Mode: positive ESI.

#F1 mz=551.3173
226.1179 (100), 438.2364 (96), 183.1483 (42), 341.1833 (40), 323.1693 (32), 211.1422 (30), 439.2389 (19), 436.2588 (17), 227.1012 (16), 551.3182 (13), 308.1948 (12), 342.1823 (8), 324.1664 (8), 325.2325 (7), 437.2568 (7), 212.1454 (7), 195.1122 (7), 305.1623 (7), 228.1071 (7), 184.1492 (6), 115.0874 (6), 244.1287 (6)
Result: Ion C26H43N6O7+, likely [M+H]+ of C26H42N6O7; structure open. Likely class: Polypeptides. (p = 0.97). Retention time: 2.4 min.
Peak assignments: m/z 183.1483 C10H19N2O+; m/z 195.1122 C10H15N2O2+; m/z 211.1422 C9H17N5O+•; m/z 227.1012 C10H15N2O4+; m/z 244.1287 C10H18N3O4+; m/z 323.1693 C15H23N4O4+; m/z 324.1664 C14H22N5O4+; m/z 436.2588 C24H32N6O2+•; m/z 438.2364 C25H32N3O4+; m/z 551.3182 C26H43N6O7+ precursor
Candidates for C26H42N6O7 [M+H]+, with the chance of each: CCC(C)C(N)C(=O)N1CCCC1C(=O)N1CCCC1C(=O)NC(CCC(N)=O)C(=O)N1CCCC1C(=O)O (in silico), p=0.08; CC(C)CC(N)C(=O)N1CCCC1C(=O)N1CCCC1C(=O)NC(CCC(N)=O)C(=O)N1CCCC1C(=O)O (in silico), p=0.04; not listed, p=0.88

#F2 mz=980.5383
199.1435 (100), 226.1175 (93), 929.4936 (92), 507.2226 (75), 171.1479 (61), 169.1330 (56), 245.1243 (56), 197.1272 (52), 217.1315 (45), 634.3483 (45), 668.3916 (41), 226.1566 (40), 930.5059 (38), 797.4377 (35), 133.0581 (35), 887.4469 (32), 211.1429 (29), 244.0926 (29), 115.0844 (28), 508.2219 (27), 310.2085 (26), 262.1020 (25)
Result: Unknown. Retention time: 4.5 min.

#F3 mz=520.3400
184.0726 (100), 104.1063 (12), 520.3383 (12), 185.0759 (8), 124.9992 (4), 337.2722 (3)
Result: Lipid: LPC 18:2 (C26H50NO7P, [M+H]+). The chain is known only by its carbons and double bonds. Retention time: 6.3 min.
Peak assignments: m/z 104.1063 C5H14NO+; m/z 124.9992 C2H6O4P+; m/z 184.0726 C5H15NO4P+; m/z 520.3383 C26H51NO7P+ precursor

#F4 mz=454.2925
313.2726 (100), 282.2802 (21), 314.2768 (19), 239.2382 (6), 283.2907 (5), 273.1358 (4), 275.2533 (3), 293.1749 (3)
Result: Lipid: LPE 16:0 (C21H44NO7P, [M+H]+). Retention time: 6.5 min.
Peak assignments: m/z 313.2726 C19H37O3+

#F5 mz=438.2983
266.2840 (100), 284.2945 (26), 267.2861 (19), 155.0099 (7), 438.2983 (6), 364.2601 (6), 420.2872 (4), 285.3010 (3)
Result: C21H44NO6P, seen as [M+H]+: LPE O-16:1. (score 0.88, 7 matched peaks). Retention time: 6.6 min.
Peak assignments: m/z 155.0099 C3H8O5P+; m/z 266.2840 C18H36N+; m/z 284.2945 C18H38NO+; m/z 364.2601 C18H39NO4P+; m/z 420.2872 C21H43NO5P+; m/z 438.2983 C21H45NO6P+ precursor

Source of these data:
Organism: Homo sapiens
MS platform: maXis
Sample metadata: material: breast milk; extract: methanol-water (4:1); clinical group: healthy; method: positive ESI, C18 RP-UPLC, maXis Impact, 10 uL injection
